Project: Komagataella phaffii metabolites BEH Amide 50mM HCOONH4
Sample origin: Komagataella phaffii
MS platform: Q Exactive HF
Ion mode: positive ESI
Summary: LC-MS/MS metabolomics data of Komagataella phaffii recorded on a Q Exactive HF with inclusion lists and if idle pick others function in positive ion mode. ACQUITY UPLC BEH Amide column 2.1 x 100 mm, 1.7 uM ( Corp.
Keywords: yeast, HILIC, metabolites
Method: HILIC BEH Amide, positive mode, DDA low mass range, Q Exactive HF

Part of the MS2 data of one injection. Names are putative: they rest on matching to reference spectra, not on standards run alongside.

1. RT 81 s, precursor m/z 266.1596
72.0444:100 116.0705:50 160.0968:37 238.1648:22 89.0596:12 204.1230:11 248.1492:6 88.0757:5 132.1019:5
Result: Ion C11H24NO6+, likely [M+H]+ of C11H23NO6; structure open. Likely class: Carboxylic acids and derivatives. (p = 0.99).
Peak assignments: 72.0444 = C3H6NO+ | 88.0757 = C4H10NO+ | 89.0596 = C4H9O2+ | 116.0705 = C5H10NO2+ | 132.1019 = C6H14NO2+ | 160.0968 = C7H14NO3+ | 204.1230 = C9H18NO4+ | 238.1648 = C10H24NO5+ | 248.1492 = C11H22NO5+
Candidates for C11H23NO6 [M+H]+, with the chance of each: O=CNCCOCCOCCOCCOCCO (in silico), p=0.19 | other, p=0.81

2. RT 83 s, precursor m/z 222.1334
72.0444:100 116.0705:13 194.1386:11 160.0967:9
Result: Composition C9H20NO5+; not identified further. (p = 0.98).
Peak assignments: 72.0444 = C3H6NO+ | 116.0705 = C5H10NO2+ | 160.0967 = C7H14NO3+ | 194.1386 = C8H20NO4+

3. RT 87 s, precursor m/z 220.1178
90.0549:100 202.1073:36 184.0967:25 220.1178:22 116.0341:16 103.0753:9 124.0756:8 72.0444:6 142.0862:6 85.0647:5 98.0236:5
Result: [M+H]+ of pantothenic acid (C9H17NO5); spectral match. CC(C)(CO)C(O)C(=O)NCCC(=O)O.
Peak assignments: 72.0444 = C3H6NO+ | 85.0647 = C5H9O+ | 90.0549 = C3H8NO2+ | 98.0236 = C4H4NO2+ | 103.0753 = C5H11O2+ from *C(O)C(C)(C)CO | 116.0341 = C4H6NO3+ from *C(=O)NCCC(=O)O | 124.0756 = C7H10NO+ | 142.0862 = C7H12NO2+ | 184.0967 = C9H14NO3+ | 202.1073 = C9H16NO4+ | 220.1178 = precursor

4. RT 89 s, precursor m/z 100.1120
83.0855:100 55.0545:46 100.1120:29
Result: Composition C6H14N+; not identified further. (p = 1.00).
Peak assignments: 55.0545 = C4H7+ | 83.0855 = C6H11+ | 100.1120 = precursor

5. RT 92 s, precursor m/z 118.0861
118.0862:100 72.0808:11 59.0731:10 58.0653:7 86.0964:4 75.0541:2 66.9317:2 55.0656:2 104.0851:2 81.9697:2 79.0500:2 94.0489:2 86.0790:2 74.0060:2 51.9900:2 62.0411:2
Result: Composition C5H12NO2+; not identified further. Likely class: Carboxylic acids and derivatives. (p = 0.99).
Peak assignments: 58.0653 = C3H8N+ | 72.0808 = C4H10N+ | 118.0862 = precursor

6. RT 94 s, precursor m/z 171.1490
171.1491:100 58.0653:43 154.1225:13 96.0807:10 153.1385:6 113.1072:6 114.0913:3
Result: Ion C9H19N2O+, likely [M+H]+ of C9H18N2O; structure open. (p = 0.98).
Peak assignments: 58.0653 = C3H8N+ | 96.0807 = C6H10N+ | 113.1072 = C6H13N2+ | 114.0913 = C6H12NO+ | 153.1385 = C9H17N2+ | 154.1225 = C9H16NO+ | 171.1491 = precursor
Candidates for C9H18N2O [M+H]+, with the chance of each: CC1(C)CC(=NO)CC(C)(C)N1, p=0.38 | other, p=0.62

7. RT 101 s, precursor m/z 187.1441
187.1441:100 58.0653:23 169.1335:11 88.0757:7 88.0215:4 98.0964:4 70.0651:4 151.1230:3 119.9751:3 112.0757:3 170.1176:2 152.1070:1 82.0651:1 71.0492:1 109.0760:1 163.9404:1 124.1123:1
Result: Composition C9H19N2O2+; not identified further. (p = 0.96).
Peak assignments: 58.0653 = C3H8N+ | 70.0651 = C4H8N+ | 71.0492 = C4H7O+ | 82.0651 = C5H8N+ | 88.0757 = C4H10NO+ | 98.0964 = C6H12N+ | 109.0760 = C6H9N2+ | 112.0757 = C6H10NO+ | 124.1123 = C8H14N+ | 151.1230 = C9H15N2+ | 152.1070 = C9H14NO+ | 169.1335 = C9H17N2O+ | 170.1176 = C9H16NO2+ | 187.1441 = precursor

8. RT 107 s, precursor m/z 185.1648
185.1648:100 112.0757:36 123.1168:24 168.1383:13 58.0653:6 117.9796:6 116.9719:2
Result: Composition C10H21N2O+; not identified further. (p = 1.00).
Peak assignments: 58.0653 = C3H8N+ | 112.0757 = C6H10NO+ | 123.1168 = C9H15+ | 168.1383 = C10H18NO+ | 185.1648 = precursor

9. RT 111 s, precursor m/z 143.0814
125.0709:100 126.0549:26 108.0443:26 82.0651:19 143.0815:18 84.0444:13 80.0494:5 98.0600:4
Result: Ion C6H11N2O2+, likely [M+H]+ of C6H10N2O2; structure open. (p = 0.87).
Peak assignments: 80.0494 = C5H6N+ | 82.0651 = C5H8N+ | 84.0444 = C4H6NO+ | 98.0600 = C5H8NO+ | 108.0443 = C6H6NO+ | 125.0709 = C6H9N2O+ | 126.0549 = C6H8NO2+ | 143.0815 = precursor

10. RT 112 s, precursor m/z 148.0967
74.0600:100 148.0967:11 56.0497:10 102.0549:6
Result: Composition C6H14NO3+; not identified further. Likely class: Carboxylic acids and derivatives. (p = 1.00).
Peak assignments: 56.0497 = C3H6N+ | 74.0600 = C3H8NO+ | 102.0549 = C4H8NO2+ | 148.0967 = precursor

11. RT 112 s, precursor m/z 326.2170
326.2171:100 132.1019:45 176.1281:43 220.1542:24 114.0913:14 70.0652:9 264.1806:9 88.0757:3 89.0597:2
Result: Ion C14H32NO7+, likely [M+H]+ of C14H31NO7; structure open. (p = 0.95).
Peak assignments: 70.0652 = C4H8N+ | 88.0757 = C4H10NO+ | 89.0597 = C4H9O2+ | 114.0913 = C6H12NO+ | 132.1019 = C6H14NO2+ | 176.1281 = C8H18NO3+ | 220.1542 = C10H22NO4+ | 264.1806 = C12H26NO5+ | 326.2171 = precursor
Candidates for C14H31NO7 [M+H]+, with the chance of each: OCCOCCOCCNCCOCCOCCOCCO, p=0.41 | OCCOCCOCCN(CCOCCO)CCOCCO, p=0.21 | 2-[bis[2-[2-(2-hydroxyethoxy)ethoxy]ethyl]amino]ethanol, OCCOCCOCCN(CCO)CCOCCOCCO, p=0.12 | OCCOCCNCCOCCOCCOCCOCCO, p=0.04 | OCCOCCOCCOCCN(CCO)CCOCCO, p=0.04 | other, p=0.18

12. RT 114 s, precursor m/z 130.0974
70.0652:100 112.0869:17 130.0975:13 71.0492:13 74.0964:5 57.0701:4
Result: Ion C5H12N3O+, likely [M+H]+ of C5H11N3O; structure open. (p = 0.88).
Peak assignments: 57.0701 = C4H9+ | 70.0652 = C4H8N+ | 71.0492 = C4H7O+ | 74.0964 = C4H12N+ | 112.0869 = C5H10N3+ | 130.0975 = precursor
Candidates for C5H11N3O [M+H]+, with the chance of each: 4-guanidinobutanal, N=C(N)NCCCC=O, p=0.30 | 2-hydroxypyrrolidine-1-carboximidamide, N=C(N)N1CCCC1O, p=0.15 | other, p=0.55

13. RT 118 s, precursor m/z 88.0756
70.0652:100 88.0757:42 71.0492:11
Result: Ion C4H10NO+, likely [M+H]+ of C4H9NO; structure open. (p = 0.94).
Peak assignments: 70.0652 = C4H8N+ | 71.0492 = C4H7O+ | 88.0757 = precursor
Candidates for C4H9NO [M+H]+, with the chance of each: 3-iminobutan-2-ol, CC(=N)C(C)O, p=0.13 | 4-iminobutan-2-ol, CC(O)CC=N, p=0.08 | 4-iminobutan-1-ol, N=CCCCO, p=0.05 | other, p=0.74

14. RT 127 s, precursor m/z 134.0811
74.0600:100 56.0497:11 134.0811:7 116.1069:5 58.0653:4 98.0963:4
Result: Composition C5H12NO3+; not identified further. Likely class: Carboxylic acids and derivatives. (p = 1.00).
Peak assignments: 56.0497 = C3H6N+ | 58.0653 = C3H8N+ | 74.0600 = C3H8NO+ | 134.0811 = precursor

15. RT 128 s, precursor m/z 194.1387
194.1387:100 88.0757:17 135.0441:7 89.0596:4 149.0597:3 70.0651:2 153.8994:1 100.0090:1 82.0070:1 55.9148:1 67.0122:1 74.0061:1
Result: Ion C8H20NO4+, likely [M+H]+ of C8H19NO4; structure open. (p = 0.91).
Peak assignments: 70.0651 = C4H8N+ | 88.0757 = C4H10NO+ | 89.0596 = C4H9O2+ | 194.1387 = precursor
Candidates for C8H19NO4 [M+H]+, with the chance of each: 2-[2-[2-(2-aminoethoxy)ethoxy]ethoxy]ethanol, NCCOCCOCCOCCO, p=0.12 | 2-[2-[2-(2-hydroxyethoxy)ethoxy]ethylamino]ethanol, OCCNCCOCCOCCO, p=0.11 | other, p=0.77

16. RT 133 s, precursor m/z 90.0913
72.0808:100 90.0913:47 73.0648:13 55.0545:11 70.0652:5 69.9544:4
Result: Ion C4H12NO+, likely [M+H]+ of C4H11NO; structure open. Likely class: Organonitrogen compounds. (p = 0.97).
Peak assignments: 55.0545 = C4H7+ | 72.0808 = C4H10N+ | 73.0648 = C4H9O+ | 90.0913 = precursor
Candidates for C4H11NO [M+H]+, with the chance of each: Dimethylethanolamine, CN(C)CCO, p=0.40 | 4-Amino-1-butanol, NCCCCO, p=0.09 | 3-aminobutan-2-ol, CC(N)C(C)O, p=0.04 | other, p=0.47

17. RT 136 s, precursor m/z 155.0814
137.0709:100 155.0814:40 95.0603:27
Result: Ion C7H11N2O2+, likely [M+H]+ of C7H10N2O2; structure open. (p = 1.00).
Peak assignments: 95.0603 = C5H7N2+ | 137.0709 = C7H9N2O+ | 155.0814 = precursor

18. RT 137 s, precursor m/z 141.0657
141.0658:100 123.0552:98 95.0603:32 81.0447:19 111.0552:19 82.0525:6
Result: Ion C6H9N2O2+, likely [M+H]+ of C6H8N2O2; structure open. (p = 0.97).
Peak assignments: 81.0447 = C4H5N2+ | 95.0603 = C5H7N2+ | 111.0552 = C5H7N2O+ | 123.0552 = C6H7N2O+ | 141.0658 = precursor
Candidates for C6H8N2O2 [M+H]+, with the chance of each: 2-hydroxy-3-(1H-imidazol-5-yl)propanal, O=CC(O)Cc1cnc[nH]1, p=0.41 | imidazole propionate, O=C(O)CCc1c[nH]cn1, p=0.03 | other, p=0.56

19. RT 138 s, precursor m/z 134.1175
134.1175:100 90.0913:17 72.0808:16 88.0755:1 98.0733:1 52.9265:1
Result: Composition C6H16NO2+; not identified further. (p = 1.00).
Peak assignments: 72.0808 = C4H10N+ | 88.0755 = C4H10NO+ | 90.0913 = C4H12NO+ | 134.1175 = precursor
Candidates, with the chance of each: bis(2-hydroxyethyl)-dimethylazanium, C[N+](C)(CCO)CCO as [M]+, p=0.46 | Ethyl diethanolamine, CCN(CCO)CCO as [M+H]+, p=0.03 | other, p=0.51

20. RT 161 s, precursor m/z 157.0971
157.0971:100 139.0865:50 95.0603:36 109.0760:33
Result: Ion C7H13N2O2+, likely [M+H]+ of C7H12N2O2; structure open. (p = 0.98).
Peak assignments: 95.0603 = C5H7N2+ | 109.0760 = C6H9N2+ | 139.0865 = C7H11N2O+ | 157.0971 = precursor
Candidates for C7H12N2O2 [M+H]+, with the chance of each: Cn1cncc1CC(O)CO (in silico), p=0.12 | Cc1[nH]cnc1CC(O)CO (in silico), p=0.03 | Cn1cnc(CC(O)CO)c1 (in silico), p=0.03 | other, p=0.82
